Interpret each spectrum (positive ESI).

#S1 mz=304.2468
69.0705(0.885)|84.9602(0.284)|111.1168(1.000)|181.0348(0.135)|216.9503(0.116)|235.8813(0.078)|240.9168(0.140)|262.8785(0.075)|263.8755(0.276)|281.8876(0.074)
Likely formula C16H30O4 ([M+NH4]+, ion C16H34NO4+). Elutes at 68 s.
Peaks: 111.1168: C8H15+; 69.0705: C5H9+
Candidates for C16H30O4 [M+NH4]+, with the chance of each: 2,2,4-Trimethyl-1,3-pentadienol diisobutyrate, CC(C)C(=O)OCC(C)(C)C(OC(=O)C(C)C)C(C)C (18%); not listed (82%)

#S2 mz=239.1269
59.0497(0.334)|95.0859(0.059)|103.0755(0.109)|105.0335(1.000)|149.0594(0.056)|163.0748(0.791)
Likely formula C13H18O4 ([M+H]+, ion C13H19O4+). Elutes at 58 s.
Peaks: 163.0748: C10H11O2+; 149.0594: C9H9O2+; 105.0335: C7H5O+; 103.0755: C5H11O2+; 95.0859: C7H11+; 59.0497: C3H7O+
Candidates for C13H18O4 [M+H]+, with the chance of each: 2-[2-(2-methoxyethoxy)ethoxy]-1-phenylethanone, COCCOCCOCC(=O)c1ccccc1 (14%); 1-(2-hydroxypropoxy)propan-2-yl benzoate, CC(O)COCC(C)OC(=O)c1ccccc1 (9%); not listed (77%)

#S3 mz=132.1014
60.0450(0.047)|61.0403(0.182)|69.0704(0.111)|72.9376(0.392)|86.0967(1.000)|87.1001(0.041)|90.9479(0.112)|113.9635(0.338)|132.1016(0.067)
Likely formula C6H13NO2 ([M+H]+, ion C6H14NO2+). Class: Carboxylic acids and derivatives. Elutes at 94 s.
Peaks: 132.1016: C6H14NO2+ (precursor); 86.0967: C5H12N+; 69.0704: C5H9+; 60.0450: C2H6NO+
Candidates for C6H13NO2 [M+H]+, with the chance of each: Leucine, CC(C)CC(N)C(=O)O (25%); Isoleucine, CCC(C)C(N)C(=O)O (11%); Norleucine, CCCCC(N)C(=O)O (3%); not listed (61%)

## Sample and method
Organisms in the study include: Bacteria, Fungi
MS platform: Q Exactive Plus
Preparation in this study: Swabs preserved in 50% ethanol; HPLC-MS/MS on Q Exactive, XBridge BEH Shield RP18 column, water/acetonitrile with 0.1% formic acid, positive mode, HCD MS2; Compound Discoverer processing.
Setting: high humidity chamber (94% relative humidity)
Material: building material coupon swab
Data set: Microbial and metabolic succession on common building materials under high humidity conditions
Keywords: metabolomics, built environment
MassIVE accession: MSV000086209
